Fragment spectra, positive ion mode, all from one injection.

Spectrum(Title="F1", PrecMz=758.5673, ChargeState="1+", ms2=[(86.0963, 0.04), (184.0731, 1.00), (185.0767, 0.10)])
Ion C42H81NO8P+, likely [M+H]+ of C42H80NO8P; structure open. Class: Glycerophospholipids. (p = 0.94). RT = 1117 s CE 27.5.

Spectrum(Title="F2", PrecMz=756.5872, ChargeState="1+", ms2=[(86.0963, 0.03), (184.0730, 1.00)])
Tentative composition C43H83NO7P+. RT = 1122 s CE 27.5.

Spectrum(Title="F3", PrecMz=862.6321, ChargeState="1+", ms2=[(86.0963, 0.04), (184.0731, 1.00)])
Ion C50H89NO8P+, likely [M+H]+ of C50H88NO8P; structure open. Class: Glycerophospholipids. (p = 0.93). RT = 1107 s CE 27.5.

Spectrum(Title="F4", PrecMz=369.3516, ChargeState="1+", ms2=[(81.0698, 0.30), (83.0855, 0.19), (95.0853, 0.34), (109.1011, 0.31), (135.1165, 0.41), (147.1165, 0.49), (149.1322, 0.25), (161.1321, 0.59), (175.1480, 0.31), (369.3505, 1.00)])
Assigned ions: 175.1480 C13H19+, 161.1321 C12H17+, 147.1165 C11H15+, 135.1165 C10H15+, 109.1011 C8H13+, 95.0853 C7H11+. The ion is C27H45+. Class: Steroids and steroid derivatives. (p = 1.00). RT = 1109 s CE 27.5.

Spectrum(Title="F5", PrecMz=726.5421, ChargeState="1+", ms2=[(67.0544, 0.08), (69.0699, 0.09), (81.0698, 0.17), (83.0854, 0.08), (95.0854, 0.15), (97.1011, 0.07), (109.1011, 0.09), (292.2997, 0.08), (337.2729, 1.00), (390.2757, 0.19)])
Fragment formulas: 390.2757 C20H41NO4P+, 337.2729 C21H37O3+. Ion C41H77NO7P+, likely [M+H]+ of C41H76NO7P; structure open. (p = 0.98). RT = 1119 s CE 27.5.

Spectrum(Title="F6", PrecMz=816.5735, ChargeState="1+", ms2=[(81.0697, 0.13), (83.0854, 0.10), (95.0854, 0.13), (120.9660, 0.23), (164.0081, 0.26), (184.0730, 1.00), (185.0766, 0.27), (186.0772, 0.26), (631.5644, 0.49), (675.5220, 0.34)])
Main product ions: 631.5644 C41H75O4+, 95.0854 C7H11+, 83.0854 C6H11+, 81.0697 C6H9+. Lipid PS 38:2 (C44H82NO10P, [M+H]+); chains and positions are not fixed. (p = 0.92). RT = 1120 s CE 27.5.

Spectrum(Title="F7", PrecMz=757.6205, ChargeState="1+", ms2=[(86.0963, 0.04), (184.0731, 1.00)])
Lipid SM 38:2;O2 (C43H85N2O6P, [M+H]+); chains and positions are not fixed. (p = 0.95). RT = 1117 s CE 27.5.

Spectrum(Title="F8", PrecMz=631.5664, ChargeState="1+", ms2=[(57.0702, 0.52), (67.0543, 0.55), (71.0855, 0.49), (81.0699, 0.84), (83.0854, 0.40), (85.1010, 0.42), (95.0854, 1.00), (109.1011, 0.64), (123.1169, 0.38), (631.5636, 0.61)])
Main product ions: 109.1011 C8H13+, 95.0854 C7H11+, 81.0699 C6H9+. The ion is C41H75O4+. Class: Glycerolipids. (p = 0.97). RT = 1136 s CE 27.5.

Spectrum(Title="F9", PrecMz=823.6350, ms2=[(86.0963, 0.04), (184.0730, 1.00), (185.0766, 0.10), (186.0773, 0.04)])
Not annotated. RT = 1133 s CE 27.5.

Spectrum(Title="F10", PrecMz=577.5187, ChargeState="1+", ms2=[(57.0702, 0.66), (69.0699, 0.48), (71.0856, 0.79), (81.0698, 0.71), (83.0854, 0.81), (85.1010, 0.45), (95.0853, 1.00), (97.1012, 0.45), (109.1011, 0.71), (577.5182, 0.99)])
Fragment formulas: 109.1011 C8H13+, 95.0853 C7H11+, 83.0854 C6H11+, 71.0856 C5H11+. Tentative composition C37H69O4+. RT = 1130 s CE 27.5.

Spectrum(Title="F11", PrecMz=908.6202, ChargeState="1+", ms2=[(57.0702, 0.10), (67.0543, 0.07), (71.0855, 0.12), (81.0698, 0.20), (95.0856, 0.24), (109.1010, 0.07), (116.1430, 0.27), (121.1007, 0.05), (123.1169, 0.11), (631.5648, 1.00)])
Main product ions: 631.5648 C41H75O4+, 123.1169 C9H15+, 95.0856 C7H11+, 81.0698 C6H9+, 71.0855 C5H11+, 57.0702 C4H9+. The ion is C47H91NO13P+. Class: Glycerophospholipids. (p = 1.00). RT = 1118 s CE 27.5.

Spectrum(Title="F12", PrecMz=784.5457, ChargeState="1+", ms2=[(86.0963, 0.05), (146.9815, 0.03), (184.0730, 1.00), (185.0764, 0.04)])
Tentative composition C43H79NO9P+. RT = 1107 s CE 27.5.

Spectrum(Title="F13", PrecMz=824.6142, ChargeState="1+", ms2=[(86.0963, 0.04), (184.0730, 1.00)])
The ion is C47H87NO8P+. Class: Glycerophospholipids. (p = 0.99). RT = 1130 s CE 27.5.

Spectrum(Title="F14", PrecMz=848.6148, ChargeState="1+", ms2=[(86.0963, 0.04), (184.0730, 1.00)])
Ion C49H87NO8P+, likely [M+H]+ of C49H86NO8P; structure open. Class: Glycerophospholipids. (p = 0.97). RT = 1121 s CE 27.5.

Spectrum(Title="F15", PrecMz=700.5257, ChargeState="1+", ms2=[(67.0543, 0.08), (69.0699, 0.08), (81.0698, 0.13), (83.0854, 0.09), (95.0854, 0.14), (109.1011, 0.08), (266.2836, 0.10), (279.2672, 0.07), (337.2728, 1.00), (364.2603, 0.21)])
Peaks explained: 364.2603 C18H39NO4P+, 337.2728 C21H37O3+. The ion is C39H75NO7P+. Class: Glycerophospholipids. (p = 1.00). RT = 1119 s CE 27.5.

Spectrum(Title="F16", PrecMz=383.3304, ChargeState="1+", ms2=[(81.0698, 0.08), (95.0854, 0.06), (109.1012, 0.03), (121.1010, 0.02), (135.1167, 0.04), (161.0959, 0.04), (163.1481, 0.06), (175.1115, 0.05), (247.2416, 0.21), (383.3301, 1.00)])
Fragments: 247.2416 C18H31+, 163.1481 C12H19+, 95.0854 C7H11+, 81.0698 C6H9+. Ion C27H43O+, likely [M+H]+ of C27H42O; structure open. Class: Steroids and steroid derivatives. (p = 0.81). RT = 1115 s CE 27.5.
Ranked candidates for C27H42O [M+H]+: 0.20 3,5-cholestadien-7-one, CC(C)CCCC(C)C1CCC2C3C(=O)C=C4C=CCCC4(C)C3CCC12C | 0.18 CC(C)CCCC(C)C1CCC2C3=CC=C4CC(=O)CCC4(C)C3CCC21C | 0.62 other

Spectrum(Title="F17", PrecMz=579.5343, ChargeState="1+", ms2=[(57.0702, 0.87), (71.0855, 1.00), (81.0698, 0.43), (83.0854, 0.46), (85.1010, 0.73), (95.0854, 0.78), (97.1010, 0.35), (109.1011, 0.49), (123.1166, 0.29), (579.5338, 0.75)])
Peaks explained: 109.1011 C8H13+, 95.0854 C7H11+, 85.1010 C6H13+, 83.0854 C6H11+, 71.0855 C5H11+, 57.0702 C4H9+. The ion is C37H71O4+. (p = 1.00). RT = 1119 s CE 27.5.

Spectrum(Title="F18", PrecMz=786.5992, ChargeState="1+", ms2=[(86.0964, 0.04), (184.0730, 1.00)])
The ion is C44H85NO8P+. Class: Glycerophospholipids. (p = 1.00). RT = 1128 s CE 27.5.

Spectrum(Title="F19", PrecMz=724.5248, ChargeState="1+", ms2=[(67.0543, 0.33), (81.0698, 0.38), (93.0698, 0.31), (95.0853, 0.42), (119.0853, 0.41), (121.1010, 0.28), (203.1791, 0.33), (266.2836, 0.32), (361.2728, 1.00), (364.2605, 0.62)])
Fragment formulas: 364.2605 C18H39NO4P+, 361.2728 C23H37O3+, 119.0853 C9H11+, 95.0853 C7H11+. The ion is C41H75NO7P+. (p = 1.00). RT = 1130 s CE 27.5.

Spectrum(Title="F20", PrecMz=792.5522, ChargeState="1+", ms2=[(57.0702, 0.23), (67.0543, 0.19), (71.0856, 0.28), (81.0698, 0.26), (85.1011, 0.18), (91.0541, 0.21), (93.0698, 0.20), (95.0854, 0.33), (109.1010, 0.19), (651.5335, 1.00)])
Fragments: 95.0854 C7H11+, 93.0698 C7H9+, 91.0541 C7H7+, 81.0698 C6H9+, 71.0856 C5H11+, 57.0702 C4H9+. Lipid: PE 40:6 (C45H78NO8P, [M+H]+). Only the total of carbons and double bonds is known. RT = 1112 s CE 27.5.

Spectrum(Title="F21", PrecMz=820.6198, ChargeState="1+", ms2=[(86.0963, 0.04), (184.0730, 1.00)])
Level 3: PC O-40:6 | C48H86NO7P | [M+H]+. RT = 1105 s CE 27.5.

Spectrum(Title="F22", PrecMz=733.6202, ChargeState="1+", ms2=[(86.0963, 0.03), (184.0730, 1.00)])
Ion C41H86N2O6P+, likely [M+H]+ of C41H85N2O6P; structure open. Class: Sphingolipids. (p = 1.00). RT = 1136 s CE 27.5.

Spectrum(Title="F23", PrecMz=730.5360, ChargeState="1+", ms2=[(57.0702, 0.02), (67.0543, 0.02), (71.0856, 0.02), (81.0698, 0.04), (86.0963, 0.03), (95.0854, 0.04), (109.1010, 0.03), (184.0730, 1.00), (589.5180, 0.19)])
Peaks explained: 589.5180 C38H69O4+, 95.0854 C7H11+. The ion is C40H77NO8P+. Class: Glycerophospholipids. (p = 0.99). RT = 1112 s CE 27.5.

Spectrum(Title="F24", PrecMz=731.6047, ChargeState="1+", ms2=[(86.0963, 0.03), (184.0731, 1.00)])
The ion is C41H84N2O6P+. Class: Sphingolipids. (p = 1.00). RT = 1108 s CE 27.5.

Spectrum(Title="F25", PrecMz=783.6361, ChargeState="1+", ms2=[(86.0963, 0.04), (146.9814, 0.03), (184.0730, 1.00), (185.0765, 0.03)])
Ion C45H88N2O6P+, likely [M+H]+ of C45H87N2O6P; structure open. Class: Sphingolipids. (p = 0.96). RT = 1111 s CE 27.5.

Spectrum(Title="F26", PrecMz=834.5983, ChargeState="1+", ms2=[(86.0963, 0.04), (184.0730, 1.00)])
Ion C48H85NO8P+, likely [M+H]+ of C48H84NO8P; structure open. Class: Glycerophospholipids. (p = 1.00). RT = 1130 s CE 27.5.

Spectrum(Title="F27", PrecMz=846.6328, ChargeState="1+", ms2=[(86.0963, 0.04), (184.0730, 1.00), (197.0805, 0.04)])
Assigned ions: 197.0805 C10H13O4+, 86.0963 C5H12N+. [M+H]+ of PC O-42:7, C50H88NO7P (rule-based lipid annotation). RT = 1132 s CE 27.5.

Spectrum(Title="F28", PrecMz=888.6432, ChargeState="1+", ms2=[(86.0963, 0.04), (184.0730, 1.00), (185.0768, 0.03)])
Level 3: PC 44:7 | C52H90NO8P | [M+H]+. RT = 1127 s CE 27.5.

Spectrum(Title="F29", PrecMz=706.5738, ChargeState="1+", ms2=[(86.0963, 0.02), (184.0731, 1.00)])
Lipid: PC O-31:0 (C39H80NO7P, [M+H]+). RT = 1114 s CE 27.5.

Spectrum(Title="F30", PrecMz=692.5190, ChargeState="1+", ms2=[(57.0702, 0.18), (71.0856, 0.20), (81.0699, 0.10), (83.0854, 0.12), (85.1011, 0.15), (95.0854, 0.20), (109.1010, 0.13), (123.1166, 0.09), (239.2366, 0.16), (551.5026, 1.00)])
Peaks explained: 551.5026 C35H67O4+, 71.0856 C5H11+. Fragments are those of a phosphatidylethanolamine. Mass fits PE 32:0, C37H74NO8P, as [M+H]+. RT = 1127 s CE 27.5.

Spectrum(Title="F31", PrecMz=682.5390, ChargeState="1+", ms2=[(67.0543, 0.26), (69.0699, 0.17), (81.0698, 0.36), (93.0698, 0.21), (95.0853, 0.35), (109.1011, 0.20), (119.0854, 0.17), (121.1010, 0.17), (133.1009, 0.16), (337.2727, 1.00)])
Fragment formulas: 337.2727 C21H37O3+, 81.0698 C6H9+. Tentative: DG 18:2_22:6 (C43H68O5, [M+NH4]+). (diacylglycerol). RT = 1136 s CE 27.5.

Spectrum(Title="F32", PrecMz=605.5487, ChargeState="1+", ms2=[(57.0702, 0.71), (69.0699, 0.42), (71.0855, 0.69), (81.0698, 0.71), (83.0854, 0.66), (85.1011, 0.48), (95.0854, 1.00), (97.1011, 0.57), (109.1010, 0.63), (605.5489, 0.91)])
Peaks explained: 95.0854 C7H11+, 57.0702 C4H9+. The ion is C39H73O4+. (p = 1.00). RT = 1125 s CE 27.5.

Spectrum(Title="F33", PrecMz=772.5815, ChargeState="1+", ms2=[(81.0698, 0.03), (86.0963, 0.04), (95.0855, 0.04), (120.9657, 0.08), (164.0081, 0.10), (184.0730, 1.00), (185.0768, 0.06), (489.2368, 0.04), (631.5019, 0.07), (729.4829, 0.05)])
The ion is C43H83NO8P+. Class: Glycerophospholipids. (p = 1.00). RT = 1125 s CE 27.5.

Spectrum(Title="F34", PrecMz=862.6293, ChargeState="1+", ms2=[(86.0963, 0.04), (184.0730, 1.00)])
Ion C50H89NO8P+, likely [M+H]+ of C50H88NO8P; structure open. Class: Glycerophospholipids. (p = 0.93). RT = 1139 s CE 27.5.

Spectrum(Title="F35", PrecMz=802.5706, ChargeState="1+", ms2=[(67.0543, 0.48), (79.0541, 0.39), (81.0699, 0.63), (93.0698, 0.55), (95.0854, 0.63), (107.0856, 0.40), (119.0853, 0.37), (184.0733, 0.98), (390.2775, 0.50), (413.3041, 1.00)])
Peaks explained: 413.3041 C27H41O3+, 95.0854 C7H11+. The ion is C47H81NO7P+. (p = 0.97). RT = 1124 s CE 27.5.

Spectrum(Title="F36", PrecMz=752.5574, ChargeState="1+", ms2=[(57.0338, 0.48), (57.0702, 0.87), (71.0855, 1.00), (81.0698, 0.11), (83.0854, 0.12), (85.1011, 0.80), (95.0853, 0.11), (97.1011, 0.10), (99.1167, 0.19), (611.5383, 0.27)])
Main product ions: 611.5383 C41H71O3+, 99.1167 C7H15+, 85.1011 C6H13+, 71.0855 C5H11+, 57.0702 C4H9+, 57.0338 C3H5O+. The ion is C43H79NO7P+. Class: Glycerophospholipids. (p = 0.92). RT = 1120 s CE 27.5.

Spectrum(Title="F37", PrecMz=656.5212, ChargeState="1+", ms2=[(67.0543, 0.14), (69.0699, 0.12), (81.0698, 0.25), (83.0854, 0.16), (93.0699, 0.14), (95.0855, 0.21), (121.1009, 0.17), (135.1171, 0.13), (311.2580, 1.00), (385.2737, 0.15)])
Main product ions: 311.2580 C19H35O3+, 81.0698 C6H9+. Ion C41H70NO5+, likely [M+NH4]+ of C41H66O5; structure open. Class: Glycerolipids. (p = 0.98). RT = 1117 s CE 27.5.

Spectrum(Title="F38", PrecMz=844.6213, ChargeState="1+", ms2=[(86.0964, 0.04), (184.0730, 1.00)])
Ion C50H87NO7P+, likely [M+H]+ of C50H86NO7P; structure open. Class: Glycerophospholipids. (p = 0.91). RT = 1121 s CE 27.5.

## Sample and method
Acquired on: Thermo Q Exactive Orbitrap
Run type: pooled QC
Method: positive mode
Sample metadata: genotype: WT; treatment: Control Diet; chromatography: Reversed phase; Imtakt Cadenza CD-C18 (150 x 2.1mm, 3um); sample source: Heart
Dataset: Effect of high fat diet on heart lipidome in CHCHD10 mutant mice
Repository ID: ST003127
